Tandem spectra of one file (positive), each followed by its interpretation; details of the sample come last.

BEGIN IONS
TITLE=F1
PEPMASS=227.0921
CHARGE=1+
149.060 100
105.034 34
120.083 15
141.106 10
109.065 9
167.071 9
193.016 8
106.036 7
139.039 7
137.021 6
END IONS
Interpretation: The ion is C11H15O5+. Confidence 0.97. Retention 1.2 min.
Annotated peaks: 167.071 C9H11O3+ loss of C2H4O2; 149.060 C9H9O2+ loss of C2H6O3; 139.039 C7H7O3+ loss of C4H8O2; 109.065 C7H9O+ loss of C4H6O4; 105.034 C7H5O+ loss of C4H10O4
Candidates for C11H14O5 [M+H]+, with the chance of each: Genipin, COC(=O)C1=COC(O)C2C(CO)=CCC12: 0.10; COC(=O)C1=COC(O)C2(O)C(C)C=CC12: 0.05; other: 0.85

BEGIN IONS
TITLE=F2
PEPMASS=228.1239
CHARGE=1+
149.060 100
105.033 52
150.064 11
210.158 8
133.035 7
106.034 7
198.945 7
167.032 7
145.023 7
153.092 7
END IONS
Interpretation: The ion is C11H18NO4+. Confidence 0.91. Retention 1.8 min.
Annotated peaks: 153.092 C9H13O2+ loss of C2H5NO2; 149.060 C9H9O2+ loss of C2H9NO2; 105.033 C7H5O+ loss of C4H13NO3

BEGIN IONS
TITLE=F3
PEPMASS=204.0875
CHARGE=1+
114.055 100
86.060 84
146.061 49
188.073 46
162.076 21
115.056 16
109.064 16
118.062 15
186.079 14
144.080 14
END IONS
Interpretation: The ion is C8H14NO5+. Confidence 0.91. Retention 2.6 min.
Annotated peaks: 162.076 C6H12NO4+ loss of C2H2O; 114.055 C5H8NO2+ loss of C3H6O3; 109.064 C7H9O+ loss of CH5NO4; 86.060 C4H8NO+ loss of C4H6O4

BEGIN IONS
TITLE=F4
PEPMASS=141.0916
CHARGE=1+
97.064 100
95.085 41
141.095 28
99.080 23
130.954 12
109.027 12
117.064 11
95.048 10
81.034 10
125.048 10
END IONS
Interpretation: The ion is C8H13O2+. Confidence 0.98. Retention 2.6 min.
Annotated peaks: 99.080 C6H11O+ loss of C2H2O; 97.064 C6H9O+ loss of C2H4O; 95.085 C7H11+ loss of CH2O2; 81.034 C5H5O+ loss of C3H8O

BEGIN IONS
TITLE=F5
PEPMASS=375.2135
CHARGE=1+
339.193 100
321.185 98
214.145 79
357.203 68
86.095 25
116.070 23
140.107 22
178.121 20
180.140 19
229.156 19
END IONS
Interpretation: The ion is C17H31N2O7+. Possibly formed in the source. Confidence 0.96. Retention 2.7 min.
Annotated peaks: 357.203 C17H29N2O6+ loss of H2O; 339.193 C17H27N2O5+ loss of 2 H2O; 229.156 C11H21N2O3+ loss of C6H10O4; 214.145 C11H20NO3+ loss of C6H11NO4; 180.140 C11H18NO+ loss of C6H13NO6; 140.107 C8H14NO+

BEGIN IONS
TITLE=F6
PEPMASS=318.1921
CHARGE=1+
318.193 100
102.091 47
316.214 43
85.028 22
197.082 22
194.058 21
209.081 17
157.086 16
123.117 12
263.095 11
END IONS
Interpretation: Lipid: CAR 8:1;O2 (C15H27NO6, [M+H]+). Retention 2.7 min.
Annotated peaks: 318.193 C15H28NO6+ (precursor); 157.086 C8H13O3+ loss of C7H15NO3; 123.117 C9H15+ loss of C6H13NO6; 102.091 C5H12NO+; 85.028 C4H5O2+

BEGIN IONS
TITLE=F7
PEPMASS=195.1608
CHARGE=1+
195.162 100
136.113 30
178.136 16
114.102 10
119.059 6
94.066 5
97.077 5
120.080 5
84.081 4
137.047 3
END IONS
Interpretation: The ion is C10H19N4+. Possibly formed in the source. Confidence 0.96. Retention 2.8 min.
Annotated peaks: 195.162 C10H19N4+ (precursor); 136.113 C9H14N+ loss of CH5N3; 114.102 C5H12N3+ loss of C5H7N; 97.077 C5H9N2+ loss of C5H10N2; 94.066 C6H8N+ loss of C4H11N3; 84.081 C5H10N+ loss of C5H9N3

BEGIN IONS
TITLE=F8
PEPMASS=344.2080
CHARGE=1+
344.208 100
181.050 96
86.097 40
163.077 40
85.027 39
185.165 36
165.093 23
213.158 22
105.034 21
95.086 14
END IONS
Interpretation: Lipid: CAR 10:2;O2 (C17H29NO6, [M+H]+). Retention 2.8 min.
Annotated peaks: 344.208 C17H30NO6+ (precursor); 181.050 C9H9O4+ loss of C8H21NO2; 163.077 C10H11O2+ loss of C7H19NO4; 105.034 C7H5O+; 95.086 C7H11+; 86.097 C5H12N+

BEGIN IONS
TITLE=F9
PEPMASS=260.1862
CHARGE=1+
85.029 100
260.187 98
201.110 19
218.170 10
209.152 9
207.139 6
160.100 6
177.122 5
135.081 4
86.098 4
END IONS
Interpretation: The ion is C13H26NO4+. Confidence 1.00. Retention 2.9 min.
Annotated peaks: 260.187 C13H26NO4+ (precursor); 207.139 C13H19O2+ loss of 2 H2O + NH3; 135.081 C9H11O+ loss of C4H15NO3; 85.029 C4H5O2+ loss of C9H21NO2

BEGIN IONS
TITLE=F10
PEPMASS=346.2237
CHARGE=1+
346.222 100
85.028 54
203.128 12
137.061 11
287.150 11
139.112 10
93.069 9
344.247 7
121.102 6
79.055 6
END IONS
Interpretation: [M+H]+ of CAR 10:1;O2, C17H31NO6 (rule-based lipid annotation). Retention 2.9 min.
Annotated peaks: 346.222 C17H32NO6+ (precursor); 287.150 C14H23O6+ loss of C3H9N; 203.128 C10H19O4+ loss of C7H13NO2; 139.112 C9H15O+; 137.061 C8H9O2+; 121.102 C9H13+; 85.028 C4H5O2+; 79.055 C6H7+

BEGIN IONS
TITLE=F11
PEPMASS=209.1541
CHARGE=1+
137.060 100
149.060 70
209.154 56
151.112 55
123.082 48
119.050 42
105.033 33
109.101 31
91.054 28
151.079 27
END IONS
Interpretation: The ion is C13H21O2+. Confidence 0.99. Retention 3.0 min.
Annotated peaks: 209.154 C13H21O2+ (precursor); 151.112 C10H15O+ loss of C3H6O; 137.060 C8H9O2+ loss of C5H12; 109.101 C8H13+ loss of C5H8O2; 105.033 C7H5O+ loss of C6H16O; 91.054 C7H7+ loss of C6H14O2
Candidates for C13H20O2 [M+H]+, with the chance of each: CC(=O)C=CC12OC1(C)CCCC2(C)C: 0.34; hydroxy-beta-ionone, CC(=O)C=CC1=C(C)CC(O)CC1(C)C: 0.07; Nectriatone C, CC(=O)C=CC1(C)C(C)CCC(=O)C1C: 0.05; other: 0.54

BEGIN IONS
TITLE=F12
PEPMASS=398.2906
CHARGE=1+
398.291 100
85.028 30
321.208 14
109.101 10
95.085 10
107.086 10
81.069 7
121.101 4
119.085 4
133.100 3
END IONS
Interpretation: Lipid: CAR 15:2;O (C22H39NO5, [M+H]+). Retention 3.2 min.
Annotated peaks: 398.291 C22H40NO5+ (precursor); 321.208 C19H29O4+ loss of C3H11NO; 121.101 C9H13+; 119.085 C9H11+; 109.101 C8H13+; 107.086 C8H11+; 95.085 C7H11+; 85.028 C4H5O2+; 81.069 C6H9+

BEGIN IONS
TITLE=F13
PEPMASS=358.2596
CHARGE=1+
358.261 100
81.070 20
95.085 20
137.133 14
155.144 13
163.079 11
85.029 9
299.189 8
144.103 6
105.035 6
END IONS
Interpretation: Level 3: CAR 12:1;O | C19H35NO5 | [M+H]+. The places of the oxygens and of any double bond are not determined. Retention 3.4 min.
Annotated peaks: 358.261 C19H36NO5+ (precursor); 155.144 C10H19O+; 144.103 C7H14NO2+; 137.133 C10H17+; 95.085 C7H11+; 85.029 C4H5O2+; 81.070 C6H9+

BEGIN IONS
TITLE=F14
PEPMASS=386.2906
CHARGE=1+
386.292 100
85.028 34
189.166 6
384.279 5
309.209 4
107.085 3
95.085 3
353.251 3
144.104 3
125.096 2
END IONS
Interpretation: [M+H]+ of CAR 14:1;O, C21H39NO5 (rule-based lipid annotation). Retention 3.5 min.
Annotated peaks: 386.292 C21H40NO5+ (precursor); 125.096 C8H13O+; 107.085 C8H11+; 95.085 C7H11+; 85.028 C4H5O2+

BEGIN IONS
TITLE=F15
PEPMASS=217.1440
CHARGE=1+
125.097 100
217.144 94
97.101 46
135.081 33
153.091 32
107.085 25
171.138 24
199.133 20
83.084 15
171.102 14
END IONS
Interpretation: The ion is C11H21O4+. Confidence 1.00. Retention 3.7 min.
Annotated peaks: 217.144 C11H21O4+ (precursor); 199.133 C11H19O3+ loss of H2O; 171.138 C10H19O2+ loss of CH2O2; 171.102 C9H15O3+ loss of C2H6O; 153.091 C9H13O2+ loss of C2H8O2; 135.081 C9H11O+ loss of C2H10O3; 125.097 C8H13O+ loss of C3H8O3; 107.085 C8H11+ loss of C3H10O4; 97.101 C7H13+ loss of C4H8O4

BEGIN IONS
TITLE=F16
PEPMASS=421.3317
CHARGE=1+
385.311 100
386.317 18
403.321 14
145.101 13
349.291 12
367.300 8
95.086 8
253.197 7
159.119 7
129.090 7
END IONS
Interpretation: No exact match. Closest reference: cholic acid, CC(CCC(=O)O)C1CCC2C3C(O)CC4CC(O)CCC4(C)C3CC(O)C12C ([M+H-H2O]+ 391.2843), shifted by +30.0470 (+C2H6). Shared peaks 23, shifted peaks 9. Ion formula C26H45O4+. The scaffold is a hypothesis. Retention 3.8 min.
Annotated peaks: 403.321 C26H43O3+ loss of H2O; 385.311 C26H41O2+ loss of 2 H2O; 367.300 C26H39O+ loss of 3 H2O; 349.291 C26H37+ loss of H8O4; 145.101 C11H13+; 95.086 C7H11+

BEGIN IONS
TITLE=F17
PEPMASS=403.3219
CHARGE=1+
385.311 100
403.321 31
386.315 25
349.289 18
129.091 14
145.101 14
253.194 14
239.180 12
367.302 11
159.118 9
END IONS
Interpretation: The ion is C26H43O3+. Class: Steroids and steroid derivatives. Confidence 1.00. Retention 3.8 min.
Annotated peaks: 403.321 C26H43O3+ (precursor); 385.311 C26H41O2+ loss of H2O; 349.289 C26H37+ loss of 3 H2O; 159.118 C12H15+; 145.101 C11H13+; 129.091 C7H13O2+

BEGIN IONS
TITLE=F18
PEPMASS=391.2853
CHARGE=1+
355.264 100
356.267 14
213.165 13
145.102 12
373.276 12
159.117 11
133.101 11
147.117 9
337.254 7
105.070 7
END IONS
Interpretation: Neutral formula C24H40O5 ([M+H-H2O]+); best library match cholic acid, SMILES CC(CCC(=O)O)C1CCC2C3C(O)CC4CC(O)CCC4(C)C3CC(O)C12C. Could also be CC(CCC(=O)O)C1CCC2(O)C3C(O)CC4CC(O)CCC4(C)C3CCC12C. Class: Lipids and lipid-like molecules / Steroids and steroid derivatives. Retention 3.9 min.
Annotated peaks: 373.276 C24H37O3+ loss of H2O; 355.264 C24H35O2+ loss of 2 H2O; 337.254 C24H33O+ loss of 3 H2O; 213.165 C16H21+ loss of C8H18O4; 159.117 C12H15+; 147.117 C11H15+; 145.102 C11H13+; 133.101 C10H13+; 105.070 C8H9+

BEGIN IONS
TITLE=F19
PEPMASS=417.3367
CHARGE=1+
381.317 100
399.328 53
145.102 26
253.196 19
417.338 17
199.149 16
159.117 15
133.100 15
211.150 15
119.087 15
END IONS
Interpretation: The ion is C27H45O3+. Class: Steroids and steroid derivatives. Confidence 1.00. Retention 4.0 min.
Annotated peaks: 417.338 C27H45O3+ (precursor); 399.328 C27H43O2+ loss of H2O; 381.317 C27H41O+ loss of 2 H2O; 199.149 C15H19+; 159.117 C12H15+; 145.102 C11H13+; 119.087 C9H11+

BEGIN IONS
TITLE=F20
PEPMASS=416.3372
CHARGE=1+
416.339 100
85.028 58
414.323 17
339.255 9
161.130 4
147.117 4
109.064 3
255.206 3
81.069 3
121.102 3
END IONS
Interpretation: [M+H]+ of CAR 16:0;O, C23H45NO5 (rule-based lipid annotation). Retention 4.1 min.
Annotated peaks: 416.339 C23H46NO5+ (precursor); 339.255 C20H35O4+ loss of C3H11NO; 147.117 C11H15+; 121.102 C9H13+; 109.064 C7H9O+; 85.028 C4H5O2+; 81.069 C6H9+

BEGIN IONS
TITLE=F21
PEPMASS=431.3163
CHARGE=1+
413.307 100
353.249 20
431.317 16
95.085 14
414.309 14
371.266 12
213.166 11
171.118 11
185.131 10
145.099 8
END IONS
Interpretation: The ion is C27H43O4+. Confidence 1.00. Retention 4.2 min.
Annotated peaks: 431.317 C27H43O4+ (precursor); 413.307 C27H41O3+ loss of H2O; 353.249 C24H33O2+ loss of C3H10O2; 171.118 C13H15+; 95.085 C7H11+

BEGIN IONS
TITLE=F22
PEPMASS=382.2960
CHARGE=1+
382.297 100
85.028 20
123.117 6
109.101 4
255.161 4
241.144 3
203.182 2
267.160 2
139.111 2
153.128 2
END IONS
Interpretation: Lipid: CAR 15:2 (C22H39NO4, [M+H]+). Retention 4.2 min.
Annotated peaks: 382.297 C22H40NO4+ (precursor); 267.160 C15H23O4+ loss of C7H17N; 241.144 C13H21O4+ loss of C9H19N; 153.128 C10H17O+; 123.117 C9H15+; 109.101 C8H13+; 85.028 C4H5O2+

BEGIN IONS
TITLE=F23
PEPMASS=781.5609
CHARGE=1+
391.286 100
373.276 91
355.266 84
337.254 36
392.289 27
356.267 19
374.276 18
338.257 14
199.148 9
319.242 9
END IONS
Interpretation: The ion is C48H77O8+. Class: Steroids and steroid derivatives. Confidence 1.00. Retention 4.2 min.
Annotated peaks: 391.286 C24H39O4+; 373.276 C24H37O3+; 337.254 C24H33O+; 319.242 C24H31+; 199.148 C15H19+

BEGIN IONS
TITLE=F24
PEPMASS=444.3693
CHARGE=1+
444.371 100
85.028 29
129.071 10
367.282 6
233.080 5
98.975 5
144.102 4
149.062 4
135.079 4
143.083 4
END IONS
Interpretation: acylcarnitine; CAR 18:0;O; C25H49NO5; [M+H]+. Retention 4.5 min.
Annotated peaks: 444.371 C25H50NO5+ (precursor); 144.102 C7H14NO2+; 129.071 C10H9+; 85.028 C4H5O2+

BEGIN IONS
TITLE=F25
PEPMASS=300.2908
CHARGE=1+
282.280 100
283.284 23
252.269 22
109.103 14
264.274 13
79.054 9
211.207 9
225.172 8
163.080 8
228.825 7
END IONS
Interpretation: The ion is C18H38NO2+. Confidence 1.00. Retention 4.6 min.
Annotated peaks: 282.280 C18H36NO+ loss of H2O; 252.269 C17H34N+ loss of CH4O2; 211.207 C14H27O+ loss of C4H11NO; 79.054 C6H7+

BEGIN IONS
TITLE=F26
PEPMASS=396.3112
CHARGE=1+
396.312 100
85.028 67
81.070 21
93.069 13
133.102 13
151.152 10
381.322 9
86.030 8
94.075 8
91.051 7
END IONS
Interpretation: The ion is C23H42NO4+. Class: Fatty Acyls. Confidence 0.92. Retention 4.6 min.
Annotated peaks: 396.312 C23H42NO4+ (precursor); 133.102 C10H13+; 93.069 C7H9+; 85.028 C4H5O2+; 81.070 C6H9+

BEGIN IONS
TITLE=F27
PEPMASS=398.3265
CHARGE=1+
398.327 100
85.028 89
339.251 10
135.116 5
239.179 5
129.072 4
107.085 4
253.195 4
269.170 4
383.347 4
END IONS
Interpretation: The ion is C23H44NO4+. Class: Fatty Acyls. Confidence 0.92. Retention 4.9 min.
Annotated peaks: 107.085 C8H11+; 85.028 C4H5O2+

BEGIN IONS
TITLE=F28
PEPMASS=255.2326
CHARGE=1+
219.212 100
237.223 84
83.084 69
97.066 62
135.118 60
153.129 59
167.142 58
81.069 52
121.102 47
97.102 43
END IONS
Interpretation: The ion is C16H31O2+. Confidence 1.00. Retention 5.1 min.
Annotated peaks: 237.223 C16H29O+ loss of H2O; 219.212 C16H27+ loss of 2 H2O; 135.118 C10H15+ loss of C6H16O2; 121.102 C9H13+ loss of C7H18O2; 97.102 C7H13+ loss of C9H18O2; 81.069 C6H9+ loss of C10H22O2

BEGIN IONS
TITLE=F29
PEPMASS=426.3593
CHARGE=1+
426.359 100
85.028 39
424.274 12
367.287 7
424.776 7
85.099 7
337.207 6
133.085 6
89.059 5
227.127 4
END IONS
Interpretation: The ion is C25H48NO4+. Class: Fatty Acyls. Confidence 0.92. Retention 5.5 min.
Annotated peaks: 426.359 C25H48NO4+ (precursor); 367.287 C22H39O4+ loss of C3H9N; 227.127 C12H19O4+ loss of C13H29N; 85.028 C4H5O2+

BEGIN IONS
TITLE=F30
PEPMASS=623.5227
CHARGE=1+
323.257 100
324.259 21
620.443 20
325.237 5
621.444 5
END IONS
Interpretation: The ion is C36H72NaO6+. Class: Fatty Acyls. Confidence 0.97. Retention 5.9 min.
Annotated peaks: 325.237 C19H33O4+

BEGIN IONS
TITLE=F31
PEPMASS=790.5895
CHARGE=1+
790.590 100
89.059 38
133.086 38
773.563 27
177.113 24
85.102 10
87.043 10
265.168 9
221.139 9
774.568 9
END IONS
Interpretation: The ion is C39H84NO14+. Class: Organooxygen compounds. Confidence 0.92. Retention 5.9 min.
Annotated peaks: 790.590 C39H84NO14+ (precursor); 773.563 C39H81O14+ loss of NH3; 265.168 C15H23NO3+•; 221.139 C10H21O5+; 177.113 C8H17O4+; 133.086 C6H13O3+; 89.059 C4H9O2+; 85.102 C6H13+

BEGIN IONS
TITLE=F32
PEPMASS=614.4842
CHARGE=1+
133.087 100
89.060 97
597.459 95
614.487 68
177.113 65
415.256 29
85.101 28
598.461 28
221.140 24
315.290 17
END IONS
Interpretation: The ion is C31H68NO10+. Class: Organooxygen compounds. Confidence 0.98. Retention 6.0 min.
Annotated peaks: 614.487 C31H68NO10+ (precursor); 597.459 C31H65O10+ loss of NH3; 415.256 C18H39O10+ loss of C13H29N; 315.290 C19H39O3+; 221.140 C13H19NO2+•; 177.113 C8H17O4+; 133.087 C6H13O3+; 89.060 C4H9O2+; 85.101 C6H13+

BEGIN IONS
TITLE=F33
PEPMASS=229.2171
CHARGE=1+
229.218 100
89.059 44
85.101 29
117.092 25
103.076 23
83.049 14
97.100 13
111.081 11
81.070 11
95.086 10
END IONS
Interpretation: The ion is C14H29O2+. Class: Fatty Acyls. Confidence 1.00. Retention 6.4 min.
Annotated peaks: 229.218 C14H29O2+ (precursor); 117.092 C6H13O2+ loss of C8H16; 111.081 C7H11O+ loss of C7H18O; 103.076 C5H11O2+ loss of C9H18; 95.086 C7H11+ loss of C7H18O2; 85.101 C6H13+ loss of C8H16O2; 83.049 C5H7O+ loss of C9H22O; 81.070 C6H9+ loss of C8H20O2

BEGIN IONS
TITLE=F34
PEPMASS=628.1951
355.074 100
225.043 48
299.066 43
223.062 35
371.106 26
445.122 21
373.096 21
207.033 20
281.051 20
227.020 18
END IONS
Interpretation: Unassigned. Retention 7.9 min.

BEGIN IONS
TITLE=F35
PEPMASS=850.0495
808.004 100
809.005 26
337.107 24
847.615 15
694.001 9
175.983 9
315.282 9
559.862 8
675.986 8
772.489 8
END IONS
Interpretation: Unknown. Retention 8.2 min.

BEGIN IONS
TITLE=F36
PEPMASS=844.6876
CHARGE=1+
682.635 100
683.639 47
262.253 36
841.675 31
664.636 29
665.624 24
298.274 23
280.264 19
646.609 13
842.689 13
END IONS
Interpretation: Ion C48H94NO10+, likely [M+H]+ of C48H93NO10; structure open. Confidence 0.91. Retention 8.6 min.
Annotated peaks: 682.635 C42H84NO5+ loss of C6H10O5; 665.624 C46H81O2+ loss of C2H13NO8; 298.274 C18H36NO2+; 280.264 C18H34NO+; 262.253 C18H32N+

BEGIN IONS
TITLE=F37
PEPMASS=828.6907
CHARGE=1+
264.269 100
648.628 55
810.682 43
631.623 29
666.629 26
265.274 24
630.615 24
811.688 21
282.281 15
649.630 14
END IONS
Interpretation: Ion C48H94NO9+, likely [M+H]+ of C48H93NO9; structure open. Confidence 0.94. Retention 8.7 min.
Annotated peaks: 810.682 C48H92NO8+ loss of H2O; 666.629 C46H82O2+•; 648.628 C42H82NO3+ loss of C6H12O6; 282.281 C18H36NO+; 264.269 C18H34N+
Candidates for C48H93NO9 [M+H]+, with the chance of each: CCCCCCCCCCCCCC=CC(O)C(COC1OC(CO)C(O)C(O)C1O)NC(=O)OCCCCCCCCCCCCCCCCCCCCCCC: 0.07; other: 0.93

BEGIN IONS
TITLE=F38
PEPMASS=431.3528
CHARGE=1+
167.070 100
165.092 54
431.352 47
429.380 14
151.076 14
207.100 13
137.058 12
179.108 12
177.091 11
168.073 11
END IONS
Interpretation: The ion is C28H47O3+. Confidence 0.98. Retention 9.1 min.
Annotated peaks: 431.352 C28H47O3+ (precursor); 177.091 C11H13O2+; 167.070 C9H11O3+; 165.092 C10H13O2+; 151.076 C9H11O2+

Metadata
Species: Homo sapiens
Acquired on: maXis
Sample metadata: clinical group: rotavirus vaccine non-responder; recent antibiotic use: <6 months; material: stool; extract: ethanol extraction
Project: CMI - UVA Fecal Metabolomics 10.11.2018
